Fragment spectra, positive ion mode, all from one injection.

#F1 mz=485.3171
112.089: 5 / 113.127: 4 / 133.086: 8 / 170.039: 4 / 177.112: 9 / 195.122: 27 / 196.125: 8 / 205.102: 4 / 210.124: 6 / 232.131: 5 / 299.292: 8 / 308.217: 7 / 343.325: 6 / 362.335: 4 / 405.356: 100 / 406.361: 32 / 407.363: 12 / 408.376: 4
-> Likely formula C23H48O8S ([M+H]+, ion C23H49O8S+). Class: Organic sulfuric acids and derivatives. (p = 0.94). Observed at 476 s.
Candidates for C23H48O8S [M+H]+, with the chance of each: CCCCCCCCCCCCCCCOCCOCCOCCOCCOS(=O)(=O)O, p=0.52 | none of these, p=0.48
Peak assignments: 133.086 C6H13O3+ | 177.112 C8H17O4+ | 195.122 C8H19O5+ | 299.292 C19H39O2+ (loss of C4H10O6S) | 405.356 C23H49O5+ (loss of SO3)

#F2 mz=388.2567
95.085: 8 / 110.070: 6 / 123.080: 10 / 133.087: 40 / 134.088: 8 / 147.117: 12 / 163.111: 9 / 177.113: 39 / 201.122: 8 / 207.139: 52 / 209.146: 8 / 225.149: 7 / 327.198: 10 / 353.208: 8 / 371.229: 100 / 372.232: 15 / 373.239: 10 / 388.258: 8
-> The ion is C16H38NO9+. Class: Organooxygen compounds. (p = 1.00). Observed at 143 s.
Peak assignments: 95.085 C7H11+ | 123.080 C8H11O+ | 133.087 C6H13O3+ | 147.117 C11H15+ | 163.111 C11H15O+ | 207.139 C13H19O2+ (loss of C3H19NO7) | 225.149 C13H21O3+ (loss of C3H17NO6) | 327.198 C14H31O8+ (loss of C2H7NO) | 371.229 C16H35O9+ (loss of NH3)

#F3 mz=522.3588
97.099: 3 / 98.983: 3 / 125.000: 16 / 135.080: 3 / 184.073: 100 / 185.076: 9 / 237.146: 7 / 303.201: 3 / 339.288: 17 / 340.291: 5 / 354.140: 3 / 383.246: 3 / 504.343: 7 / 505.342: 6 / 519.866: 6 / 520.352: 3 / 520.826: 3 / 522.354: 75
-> The ion is C26H53NO7P+. Class: Glycerophospholipids. (p = 0.94). Observed at 354 s.
Peak assignments: 125.000 C2H6O4P+ | 237.146 C14H21O3+ | 339.288 C21H39O3+ (loss of C5H14NO4P) | 504.343 C26H51NO6P+ (loss of H2O) | 522.354 C26H53NO7P+ precursor

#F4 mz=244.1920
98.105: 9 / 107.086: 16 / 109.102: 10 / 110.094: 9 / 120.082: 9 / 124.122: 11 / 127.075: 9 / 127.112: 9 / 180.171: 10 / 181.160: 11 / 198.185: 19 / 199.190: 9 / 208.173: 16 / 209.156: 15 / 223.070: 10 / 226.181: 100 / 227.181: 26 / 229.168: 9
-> The ion is C13H26NO3+. (p = 0.98). Observed at 240 s.
Peak assignments: 107.086 C8H11+ (loss of C5H15NO3) | 109.102 C8H13+ (loss of C5H13NO3) | 110.094 C7H12N+ (loss of C6H14O3) | 127.075 C7H11O2+ (loss of C6H15NO) | 127.112 C8H15O+ (loss of C5H11NO2) | 198.185 C12H24NO+ (loss of CH2O2) | 226.181 C13H24NO2+ (loss of H2O)

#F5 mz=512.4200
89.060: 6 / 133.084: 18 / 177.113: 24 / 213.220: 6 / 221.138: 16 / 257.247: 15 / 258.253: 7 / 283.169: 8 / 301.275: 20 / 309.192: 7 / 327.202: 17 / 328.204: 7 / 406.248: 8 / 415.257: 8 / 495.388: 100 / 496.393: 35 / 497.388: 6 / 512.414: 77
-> Likely formula C26H54O8 ([M+NH4]+, ion C26H58NO8+). Class: Organooxygen compounds. (p = 0.95). Observed at 396 s.
Candidates for C26H54O8 [M+NH4]+, with the chance of each: Dodecylheptaglycol, CCCCCCCCCCCCOCCOCCOCCOCCOCCOCCOCCO, p=0.42 | none of these, p=0.58
Peak assignments: 89.060 C4H9O2+ | 133.084 C6H13O3+ | 177.113 C8H17O4+ | 213.220 C14H29O+ | 221.138 C10H21O5+ | 257.247 C16H33O2+ | 327.202 C14H31O8+ (loss of C12H27N) | 495.388 C26H55O8+ (loss of NH3) | 512.414 C26H58NO8+ precursor

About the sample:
Source: Homo sapiens
Instrument: maXis
Material: skin swab
Study: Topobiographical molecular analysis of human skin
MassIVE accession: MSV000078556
